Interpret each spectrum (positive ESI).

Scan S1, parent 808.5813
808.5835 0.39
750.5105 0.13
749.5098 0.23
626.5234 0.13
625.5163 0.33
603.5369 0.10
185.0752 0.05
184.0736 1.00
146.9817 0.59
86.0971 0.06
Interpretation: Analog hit: PC 36:1 | [M+Na]+ | delta -2.0157 | -H2. (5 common, 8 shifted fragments) Formula C44H84NO8P, [M+Na]+. Suggests two fewer hydrogens (one more ring or double bond). The link is tentative. Elutes at 569 s.
Peak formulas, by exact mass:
- 808.5835: C44H84NNaO8P+ (precursor)
- 749.5098: C41H75NaO8P+
- 626.5234: C39H71NaO4+•
- 603.5369: C39H71O4+
- 146.9817: C2H5NaO4P+

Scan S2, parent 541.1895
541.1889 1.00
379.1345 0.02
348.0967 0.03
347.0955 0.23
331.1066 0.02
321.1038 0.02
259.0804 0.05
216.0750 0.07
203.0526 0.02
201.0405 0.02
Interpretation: Likely formula C23H34O13 ([M+Na]+, ion C23H34NaO13+). Elutes at 245 s.
Chance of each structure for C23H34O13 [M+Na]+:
- CC=Cc1cc(OC)c(OC2OC(COC3OC(CO)C(O)C(O)C3O)C(O)C(O)C2O)c(OC)c1 (in silico): 0.11
- not listed: 0.89
Peak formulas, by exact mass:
- 541.1889: C23H34NaO13+ (precursor)
- 347.0955: C12H20NaO10+
- 321.1038: C9H21O12+
- 203.0526: C6H12NaO6+
- 201.0405: C8H9O6+

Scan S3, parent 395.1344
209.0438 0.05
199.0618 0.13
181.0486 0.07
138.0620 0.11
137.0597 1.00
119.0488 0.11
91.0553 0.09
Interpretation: Likely formula C19H22O9 ([M+H]+, ion C19H23O9+). Class: Phenols. Elutes at 295 s.
Peak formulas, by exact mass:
- 209.0438: C10H9O5+
- 137.0597: C8H9O2+
- 119.0488: C8H7O+
- 91.0553: C7H7+

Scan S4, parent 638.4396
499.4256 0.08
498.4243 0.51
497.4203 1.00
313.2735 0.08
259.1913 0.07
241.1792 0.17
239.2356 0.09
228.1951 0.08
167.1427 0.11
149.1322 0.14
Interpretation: Ion formula C32H65NO9P+; adduct and structure open. Class: Glycerophospholipids. Elutes at 488 s.
Peak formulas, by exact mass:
- 497.4203: C30H57O5+
- 313.2735: C19H37O3+
- 259.1913: C14H27O4+
- 167.1427: C11H19O+
- 149.1322: C11H17+

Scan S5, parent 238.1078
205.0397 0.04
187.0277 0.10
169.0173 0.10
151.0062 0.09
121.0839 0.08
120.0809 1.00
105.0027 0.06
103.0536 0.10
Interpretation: Likely formula C12H15NO4 ([M+H]+, ion C12H16NO4+). Class: Carboxylic acids and derivatives. Elutes at 233 s.
Chance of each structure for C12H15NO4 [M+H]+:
- N-lactoyl-phenylalanine, CC(O)C(=O)NC(Cc1ccccc1)C(=O)O: 0.08
- 2-[(2S)-2-amino-3-phenylpropanoyl]oxypropanoic acid, CC(OC(=O)C(N)Cc1ccccc1)C(=O)O: 0.04
- not listed: 0.88
Peak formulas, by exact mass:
- 120.0809: C8H10N+
- 103.0536: C8H7+

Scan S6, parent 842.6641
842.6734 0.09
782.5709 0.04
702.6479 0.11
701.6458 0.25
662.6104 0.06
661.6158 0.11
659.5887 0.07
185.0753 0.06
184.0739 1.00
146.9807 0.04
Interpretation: Ion formula C48H93NO8P+; adduct and structure open. Class: Glycerophospholipids. Elutes at 588 s.
Peak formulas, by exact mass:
- 842.6734: C48H93NO8P+ (precursor)
- 701.6458: C46H85O4+
- 662.6104: C42H80NO4+
- 661.6158: C43H81O4+
- 184.0739: C5H15NO4P+

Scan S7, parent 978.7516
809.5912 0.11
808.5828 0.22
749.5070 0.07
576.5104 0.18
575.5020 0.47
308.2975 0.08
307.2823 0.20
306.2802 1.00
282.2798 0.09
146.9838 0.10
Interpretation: Likely formula C57H104NO9P ([M+H]+, ion C57H105NO9P+). Class: Glycerophospholipids. Elutes at 569 s.
Chance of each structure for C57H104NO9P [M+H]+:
- CCCCCC=CCC=CCCCCCCCC(=O)NCCOP(=O)(O)OCC(COC(=O)CCCCCCCCCCCCCCC)OC(=O)CCCCCCCC=CCC=CCCCCC: 0.45
- CCCCCC=CCC=CCCCCCCCC(=O)NCCOP(=O)(O)OCC(COC(=O)CCCCCCCC=CCC=CCCCCC)OC(=O)CCCCCCCCCCCCCCC: 0.25
- not listed: 0.30
Peak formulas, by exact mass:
- 576.5104: C37H68O4+•
- 306.2802: C20H36NO+
- 282.2798: C18H36NO+
- 146.9838: C4H4O4P+

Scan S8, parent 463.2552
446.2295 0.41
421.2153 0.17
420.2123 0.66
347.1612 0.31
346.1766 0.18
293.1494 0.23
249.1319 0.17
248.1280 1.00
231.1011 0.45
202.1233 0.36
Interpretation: Likely formula C23H34N4O6 ([M+H]+, ion C23H35N4O6+). Elutes at 233 s.
Peak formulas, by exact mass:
- 446.2295: C23H32N3O6+
- 420.2123: C21H30N3O6+
- 347.1612: C18H23N2O5+
- 346.1766: C18H24N3O4+
- 293.1494: C15H21N2O4+
- 248.1280: C14H18NO3+
- 231.1011: C14H15O3+
- 202.1233: C13H16NO+

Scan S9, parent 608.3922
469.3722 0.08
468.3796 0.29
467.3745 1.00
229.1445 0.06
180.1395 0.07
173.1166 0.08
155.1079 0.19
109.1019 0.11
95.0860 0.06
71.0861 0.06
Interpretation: Ion formula C30H59NO9P+; adduct and structure open. Class: Glycerophospholipids. Elutes at 481 s.
Peak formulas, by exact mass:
- 467.3745: C28H51O5+
- 229.1445: C12H21O4+
- 180.1395: C11H18NO+
- 173.1166: C9H17O3+
- 155.1079: C9H15O2+
- 109.1019: C8H13+
- 95.0860: C7H11+
- 71.0861: C5H11+

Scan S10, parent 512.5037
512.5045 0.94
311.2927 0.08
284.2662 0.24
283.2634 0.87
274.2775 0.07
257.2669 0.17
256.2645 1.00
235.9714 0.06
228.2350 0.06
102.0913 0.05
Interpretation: Ion formula C32H66NO3+; adduct and structure open. Class: Fatty Acyls. Elutes at 573 s.
Peak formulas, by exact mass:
- 512.5045: C32H66NO3+ (precursor)
- 283.2634: C18H35O2+
- 256.2645: C16H34NO+
- 102.0913: C5H12NO+

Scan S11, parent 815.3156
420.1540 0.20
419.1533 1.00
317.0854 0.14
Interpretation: Likely formula C16H28O11 ([2M+Na]+, ion C32H56NaO22+). Another ion of the same compound would help confirm this. Elutes at 199 s.
Peak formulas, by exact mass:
- 419.1533: C16H28NaO11+
- 317.0854: C11H18NaO9+

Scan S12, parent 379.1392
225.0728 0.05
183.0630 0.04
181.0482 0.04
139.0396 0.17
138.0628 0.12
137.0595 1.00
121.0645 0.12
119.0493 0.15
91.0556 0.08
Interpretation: Likely formula C19H22O8 ([M+H]+, ion C19H23O8+). Class: Phenols. Elutes at 315 s.
Chance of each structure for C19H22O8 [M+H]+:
- Oleuropein aglycone, CC=C1C(O)OC=C(C(=O)OC)C1CC(=O)OCCc1ccc(O)c(O)c1: 0.30
- 2-(3,4-Dihydroxyphenylethyl)-6-epi-elenaiate, COC(=O)C1=COC(C)C(C=O)C1CC(=O)OCCc1ccc(O)c(O)c1: 0.27
- CC=C(C=O)C(CC(=O)OCCc1ccc(O)c(O)c1)C(C=O)C(=O)OC: 0.03
- not listed: 0.40
Peak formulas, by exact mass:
- 139.0396: C7H7O3+
- 137.0595: C8H9O2+
- 121.0645: C8H9O+
- 119.0493: C8H7O+

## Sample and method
Source given for the study: food metagenome
Acquired on: maXis
Preparation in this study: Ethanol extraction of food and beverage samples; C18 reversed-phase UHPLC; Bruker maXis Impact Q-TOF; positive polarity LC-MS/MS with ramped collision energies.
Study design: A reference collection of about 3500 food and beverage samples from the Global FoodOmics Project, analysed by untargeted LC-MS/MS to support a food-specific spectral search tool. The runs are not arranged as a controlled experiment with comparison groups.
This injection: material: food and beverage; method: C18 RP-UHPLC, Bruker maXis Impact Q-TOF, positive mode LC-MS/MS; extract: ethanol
Project: Global Foodomics dataset 3500
Tags: food
MassIVE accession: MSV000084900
